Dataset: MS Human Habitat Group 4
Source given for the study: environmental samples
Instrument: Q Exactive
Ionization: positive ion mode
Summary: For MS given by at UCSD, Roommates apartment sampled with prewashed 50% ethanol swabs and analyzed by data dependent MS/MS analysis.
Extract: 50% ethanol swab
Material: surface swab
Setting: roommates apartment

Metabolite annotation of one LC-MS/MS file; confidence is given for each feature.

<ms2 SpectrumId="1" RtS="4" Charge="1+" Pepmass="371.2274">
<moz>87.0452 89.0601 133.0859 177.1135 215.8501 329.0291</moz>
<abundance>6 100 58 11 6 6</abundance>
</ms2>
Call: C16H34O9, seen as [M+H]+; assigned to Octaethylene glycol, OCCOCCOCCOCCOCCOCCOCCOCCO. Likely class: Organooxygen compounds. Confidence 0.92.
Peak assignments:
  89.0601 C4H9O2+ (piece *CCOCCO)
Ranked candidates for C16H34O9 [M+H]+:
  Octaethylene glycol, OCCOCCOCCOCCOCCOCCOCCOCCO, p=0.92
  none of these, p=0.08

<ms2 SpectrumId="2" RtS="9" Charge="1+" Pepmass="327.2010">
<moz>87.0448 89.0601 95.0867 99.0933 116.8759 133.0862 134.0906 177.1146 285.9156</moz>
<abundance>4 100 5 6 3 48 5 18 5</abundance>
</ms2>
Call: C14H30O8, seen as [M+H]+; assigned to heptaethylene glycol, OCCOCCOCCOCCOCCOCCOCCO. Likely class: Organooxygen compounds. Confidence 0.96.
Peak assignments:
  89.0601 C4H9O2+ (piece *CCOCCO)
Ranked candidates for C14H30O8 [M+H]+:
  heptaethylene glycol, OCCOCCOCCOCCOCCOCCOCCO, p=0.96
  none of these, p=0.04

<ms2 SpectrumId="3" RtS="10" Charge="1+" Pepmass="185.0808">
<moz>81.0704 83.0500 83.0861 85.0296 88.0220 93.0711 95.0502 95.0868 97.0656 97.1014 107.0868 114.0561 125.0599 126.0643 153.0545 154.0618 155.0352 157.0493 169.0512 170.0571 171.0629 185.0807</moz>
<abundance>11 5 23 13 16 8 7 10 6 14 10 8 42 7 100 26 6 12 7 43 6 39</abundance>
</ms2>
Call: Ion C9H13O4+, likely [M+H]+ of C9H12O4; structure open. Likely class: Phenols. Confidence 0.99.
Peak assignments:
  81.0704 C6H9+
  83.0500 C5H7O+
  83.0861 C6H11+
  97.0656 C6H9O+ loss of C3H4O3
  97.1014 C7H13+ loss of C2O4
  125.0599 C7H9O2+ loss of C2H4O2
  153.0545 C8H9O3+ loss of CH4O
  154.0618 C8H10O3+•
  157.0493 C7H9O4+ loss of C2H4
  170.0571 C8H10O4+•
  185.0807 precursor

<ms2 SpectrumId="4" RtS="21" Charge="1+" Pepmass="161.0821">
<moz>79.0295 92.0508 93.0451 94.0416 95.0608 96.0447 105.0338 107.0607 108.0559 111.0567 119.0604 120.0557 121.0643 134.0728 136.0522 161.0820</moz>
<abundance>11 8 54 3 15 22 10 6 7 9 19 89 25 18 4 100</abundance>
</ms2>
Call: The ion is C8H9N4+. Confidence 0.97.
Peak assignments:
  79.0295 C4H3N2+ loss of C4H6N2
  93.0451 C5H5N2+ loss of C3H4N2
  95.0608 C5H7N2+ loss of C3H2N2
  107.0607 C6H7N2+ loss of C2H2N2
  108.0559 C5H6N3+ loss of C3H3N
  119.0604 C7H7N2+ loss of CH2N2
  120.0557 C6H6N3+ loss of C2H3N
  121.0643 C6H7N3+•
  161.0820 precursor

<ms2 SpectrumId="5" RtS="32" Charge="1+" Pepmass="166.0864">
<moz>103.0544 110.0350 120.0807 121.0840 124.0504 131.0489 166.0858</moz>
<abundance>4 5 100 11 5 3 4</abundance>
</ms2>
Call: C9H11NO2, seen as [M+H]+. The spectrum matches Phenylalanine, c1cccc(CC(N)C(=O)O)c1 (MSI level 2). (Organic acids and derivatives > Carboxylic acids and derivatives).
Peak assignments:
  103.0544 C8H7+ loss of CH5NO2
  120.0807 C8H10N+ loss of CH2O2
  131.0489 C9H7O+ loss of H2O + NH3
  166.0858 precursor

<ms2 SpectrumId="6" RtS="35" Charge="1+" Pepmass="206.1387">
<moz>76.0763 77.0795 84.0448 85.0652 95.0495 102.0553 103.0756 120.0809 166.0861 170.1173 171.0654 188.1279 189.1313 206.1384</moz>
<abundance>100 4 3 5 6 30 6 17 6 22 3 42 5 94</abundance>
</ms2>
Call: Level 3: C9H19NO4 | [M+H]+ | Dexpanthenol or isomer | CC(C)(CO)C(O)C(=O)NCCCO. Belongs to Fatty Acyls.
Peak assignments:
  76.0763 C3H10NO+
  84.0448 C4H6NO+
  85.0652 C5H9O+
  95.0495 C6H7O+
  102.0553 C4H8NO2+
  103.0756 C5H11O2+
  170.1173 C9H16NO2+ loss of 2 H2O
  188.1279 C9H18NO3+ loss of H2O
  206.1384 precursor

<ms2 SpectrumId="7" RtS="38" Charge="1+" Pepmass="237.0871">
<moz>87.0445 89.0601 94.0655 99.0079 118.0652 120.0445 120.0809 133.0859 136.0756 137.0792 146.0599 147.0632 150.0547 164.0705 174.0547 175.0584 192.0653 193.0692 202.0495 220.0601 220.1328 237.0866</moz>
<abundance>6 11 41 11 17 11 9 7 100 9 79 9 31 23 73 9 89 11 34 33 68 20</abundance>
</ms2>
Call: Level 3: C11H12N2O4 | [M+H]+ | Formylkynurenine or isomer | NC(CC(=O)c1ccccc1NC=O)C(=O)O. Class: Organooxygen compounds.
Peak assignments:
  94.0655 C6H8N+
  99.0079 C4H3O3+
  118.0652 C8H8N+
  120.0445 C7H6NO+
  136.0756 C8H10NO+
  146.0599 C9H8NO+ loss of C2H5NO3
  150.0547 C8H8NO2+ loss of C3H5NO2
  164.0705 C9H10NO2+ loss of C2H3NO2
  174.0547 C10H8NO2+ loss of CH5NO2
  192.0653 C10H10NO3+ loss of CH3NO
  202.0495 C11H8NO3+ loss of H2O + NH3
  220.0601 C11H10NO4+ loss of NH3
  237.0866 precursor

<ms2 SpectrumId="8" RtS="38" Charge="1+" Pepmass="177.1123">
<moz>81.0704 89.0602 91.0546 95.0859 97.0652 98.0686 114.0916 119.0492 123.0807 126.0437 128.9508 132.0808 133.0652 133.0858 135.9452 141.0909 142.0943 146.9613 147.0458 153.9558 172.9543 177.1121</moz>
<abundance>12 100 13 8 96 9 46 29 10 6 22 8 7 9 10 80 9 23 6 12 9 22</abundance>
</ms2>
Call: The ion is C8H17O4+. Confidence 1.00.
Peak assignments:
  81.0704 C6H9+ loss of C2H8O4
  89.0602 C4H9O2+ loss of C4H8O2
  91.0546 C7H7+ loss of CH10O4
  95.0859 C7H11+ loss of CH6O4
  97.0652 C6H9O+ loss of C2H8O3
  123.0807 C8H11O+ loss of 3 H2O
  141.0909 C8H13O2+ loss of 2 H2O

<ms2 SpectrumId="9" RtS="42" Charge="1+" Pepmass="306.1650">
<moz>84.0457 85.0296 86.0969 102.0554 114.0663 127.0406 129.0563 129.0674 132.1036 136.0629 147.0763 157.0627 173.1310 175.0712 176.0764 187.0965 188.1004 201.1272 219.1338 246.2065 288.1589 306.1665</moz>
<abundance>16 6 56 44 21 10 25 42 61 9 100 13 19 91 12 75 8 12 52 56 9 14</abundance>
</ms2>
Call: Ion C12H24N3O6+, likely [M+H]+ of C12H23N3O6; structure open. Likely class: Polypeptides. Confidence 0.95.
Peak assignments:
  86.0969 C5H12N+
  102.0554 C4H8NO2+
  114.0663 C4H8N3O+
  147.0763 C5H11N2O3+
  157.0627 C9H7N3+•
  175.0712 C6H11N2O4+
  187.0965 C9H15O4+
  219.1338 C9H19N2O4+ loss of C3H5NO2
  306.1665 precursor
Ranked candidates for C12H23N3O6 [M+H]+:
  Ser-Ser-Leu, CC(C)CC(NC(=O)C(CO)NC(=O)C(N)CO)C(=O)O, p=0.14
  Ser-Ser-Ile, CCC(C)C(NC(=O)C(CO)NC(=O)C(N)CO)C(=O)O, p=0.07
  none of these, p=0.79

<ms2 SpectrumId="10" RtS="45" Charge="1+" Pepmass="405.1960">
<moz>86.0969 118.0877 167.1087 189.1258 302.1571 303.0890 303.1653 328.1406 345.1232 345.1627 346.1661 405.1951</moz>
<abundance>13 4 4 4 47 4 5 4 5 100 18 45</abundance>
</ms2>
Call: No annotation.

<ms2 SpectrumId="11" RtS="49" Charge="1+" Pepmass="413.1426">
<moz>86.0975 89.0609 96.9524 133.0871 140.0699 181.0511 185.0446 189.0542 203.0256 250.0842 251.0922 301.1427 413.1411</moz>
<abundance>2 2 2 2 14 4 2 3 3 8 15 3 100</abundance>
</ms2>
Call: Unassigned.

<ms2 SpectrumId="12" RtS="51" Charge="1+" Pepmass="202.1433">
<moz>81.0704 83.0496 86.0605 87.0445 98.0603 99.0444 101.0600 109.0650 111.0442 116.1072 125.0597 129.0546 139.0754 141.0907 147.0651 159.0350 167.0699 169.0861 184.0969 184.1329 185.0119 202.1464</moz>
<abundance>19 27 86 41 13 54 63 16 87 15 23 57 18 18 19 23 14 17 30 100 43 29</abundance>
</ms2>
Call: Ion C10H20NO3+, likely [M+H]+ of C10H19NO3; structure open. Confidence 0.89.
Peak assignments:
  81.0704 C6H9+
  83.0496 C5H7O+
  86.0605 C4H8NO+
  87.0445 C4H7O2+
  98.0603 C5H8NO+
  99.0444 C5H7O2+
  101.0600 C5H9O2+
  109.0650 C7H9O+ loss of C3H11NO2
  111.0442 C6H7O2+ loss of C4H13NO
  116.1072 C6H14NO+ loss of C4H6O2
  125.0597 C7H9O2+ loss of C3H11NO
  129.0546 C6H9O3+ loss of C4H11N
  139.0754 C8H11O2+ loss of C2H9NO
  141.0907 C8H13O2+ loss of C2H7NO
  184.1329 C10H18NO2+ loss of H2O

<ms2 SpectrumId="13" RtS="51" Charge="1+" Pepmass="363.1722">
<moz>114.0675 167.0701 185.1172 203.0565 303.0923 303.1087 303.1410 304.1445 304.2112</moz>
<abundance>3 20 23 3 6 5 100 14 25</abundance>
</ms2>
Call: Unknown.

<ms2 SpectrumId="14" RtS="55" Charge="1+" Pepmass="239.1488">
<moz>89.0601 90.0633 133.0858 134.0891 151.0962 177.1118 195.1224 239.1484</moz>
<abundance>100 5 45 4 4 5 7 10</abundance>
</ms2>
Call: The ion is C10H23O6+. Likely class: Organooxygen compounds. Possibly formed in the source. Confidence 1.00.
Peak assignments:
  89.0601 C4H9O2+
  195.1224 C8H19O5+ loss of C2H4O
  239.1484 precursor

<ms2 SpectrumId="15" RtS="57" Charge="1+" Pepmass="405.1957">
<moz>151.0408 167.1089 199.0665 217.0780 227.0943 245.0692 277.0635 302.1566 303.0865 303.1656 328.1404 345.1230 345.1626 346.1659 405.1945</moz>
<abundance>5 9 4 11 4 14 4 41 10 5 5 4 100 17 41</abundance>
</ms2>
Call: No annotation.

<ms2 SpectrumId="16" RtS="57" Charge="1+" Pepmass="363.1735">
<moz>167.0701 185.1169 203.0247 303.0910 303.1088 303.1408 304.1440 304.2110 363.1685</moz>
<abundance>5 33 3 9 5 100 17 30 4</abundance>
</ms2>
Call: Not annotated.

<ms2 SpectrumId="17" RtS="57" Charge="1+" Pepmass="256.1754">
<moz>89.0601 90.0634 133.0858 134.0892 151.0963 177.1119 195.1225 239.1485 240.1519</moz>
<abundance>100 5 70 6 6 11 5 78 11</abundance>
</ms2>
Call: C10H22O6, seen as [M+NH4]+; assigned to pentaethylene glycol, OCCOCCOCCOCCOCCO. Likely class: Organooxygen compounds. Confidence 0.91.
Peak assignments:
  89.0601 C4H9O2+ (piece *CCOCCO)
  151.0963 C6H15O4+ (piece *OCCOCCOCCO)
  195.1225 C8H19O5+ (piece *OCCOCCOCCOCCO)
  239.1485 C10H23O6+ loss of NH3
Ranked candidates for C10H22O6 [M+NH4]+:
  pentaethylene glycol, OCCOCCOCCOCCOCCO, p=0.91
  none of these, p=0.09

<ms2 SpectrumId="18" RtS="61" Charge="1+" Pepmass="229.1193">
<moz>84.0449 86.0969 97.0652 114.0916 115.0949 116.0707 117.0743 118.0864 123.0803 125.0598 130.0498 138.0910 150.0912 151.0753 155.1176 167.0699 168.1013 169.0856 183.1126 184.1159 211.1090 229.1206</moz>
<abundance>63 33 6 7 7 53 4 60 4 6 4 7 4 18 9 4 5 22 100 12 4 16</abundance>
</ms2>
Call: C10H16N2O4, [M+H]+: Pyroglutamylvaline or an isomer (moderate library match). CC(C)C(NC(=O)C1CCC(=O)N1)C(=O)O. (Organic acids and derivatives / Carboxylic acids and derivatives).
Peak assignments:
  84.0449 C4H6NO+
  86.0969 C5H12N+
  116.0707 C5H10NO2+
  118.0864 C5H12NO2+
  138.0910 C8H12NO+ loss of C2H5NO3
  155.1176 C8H15N2O+ loss of C2H2O3
  183.1126 C9H15N2O2+ loss of CH2O2
  229.1206 precursor

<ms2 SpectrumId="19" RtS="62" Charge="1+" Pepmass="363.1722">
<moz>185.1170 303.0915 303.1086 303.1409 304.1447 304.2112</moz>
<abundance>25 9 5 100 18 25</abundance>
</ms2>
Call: No annotation.

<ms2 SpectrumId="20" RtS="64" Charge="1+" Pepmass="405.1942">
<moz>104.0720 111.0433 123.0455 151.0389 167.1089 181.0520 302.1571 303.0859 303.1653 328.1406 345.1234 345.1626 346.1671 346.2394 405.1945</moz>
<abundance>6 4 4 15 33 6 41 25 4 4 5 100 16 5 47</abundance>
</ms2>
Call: No annotation.

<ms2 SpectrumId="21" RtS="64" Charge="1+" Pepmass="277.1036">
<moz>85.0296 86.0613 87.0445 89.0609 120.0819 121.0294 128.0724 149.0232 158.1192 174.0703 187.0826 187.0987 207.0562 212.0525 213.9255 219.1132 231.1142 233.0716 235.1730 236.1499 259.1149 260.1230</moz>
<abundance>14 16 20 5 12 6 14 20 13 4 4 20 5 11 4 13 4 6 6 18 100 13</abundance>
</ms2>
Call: No annotation.

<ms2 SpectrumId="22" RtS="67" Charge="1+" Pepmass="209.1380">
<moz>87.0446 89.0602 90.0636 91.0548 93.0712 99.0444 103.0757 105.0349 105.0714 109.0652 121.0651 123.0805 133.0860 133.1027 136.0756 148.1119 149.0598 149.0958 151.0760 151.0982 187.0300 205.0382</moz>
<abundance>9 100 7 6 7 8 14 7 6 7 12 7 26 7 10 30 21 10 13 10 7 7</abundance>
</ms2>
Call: Ion C9H21O5+, likely [M+H]+ of C9H20O5; structure open. Confidence 0.90.
Peak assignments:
  87.0446 C4H7O2+
  89.0602 C4H9O2+
  91.0548 C7H7+
  99.0444 C5H7O2+
  103.0757 C5H11O2+
  109.0652 C7H9O+
  121.0651 C8H9O+ loss of CH12O4
  123.0805 C8H11O+ loss of CH10O4
Ranked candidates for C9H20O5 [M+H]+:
  COCCOCCOCCOCCO, p=0.17
  3-[2-[2-(2-hydroxyethoxy)ethoxy]ethoxy]propan-1-ol, OCCCOCCOCCOCCO (in silico), p=0.04
  none of these, p=0.79

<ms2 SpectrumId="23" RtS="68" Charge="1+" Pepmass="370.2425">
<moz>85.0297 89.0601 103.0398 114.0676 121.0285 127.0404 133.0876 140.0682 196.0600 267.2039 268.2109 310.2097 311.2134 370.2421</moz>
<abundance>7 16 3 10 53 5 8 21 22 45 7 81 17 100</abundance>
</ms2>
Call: No confident match or formula.

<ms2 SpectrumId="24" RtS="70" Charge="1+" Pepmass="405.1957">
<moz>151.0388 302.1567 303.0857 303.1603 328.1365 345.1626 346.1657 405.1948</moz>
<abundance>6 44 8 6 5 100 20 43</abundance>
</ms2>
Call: Not annotated.

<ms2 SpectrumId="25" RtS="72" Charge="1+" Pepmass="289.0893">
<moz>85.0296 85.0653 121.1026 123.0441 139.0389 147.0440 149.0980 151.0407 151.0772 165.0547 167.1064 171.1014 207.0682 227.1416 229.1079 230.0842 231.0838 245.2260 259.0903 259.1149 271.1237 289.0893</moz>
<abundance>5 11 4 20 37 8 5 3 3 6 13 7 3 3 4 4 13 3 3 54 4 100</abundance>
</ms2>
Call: Unknown.
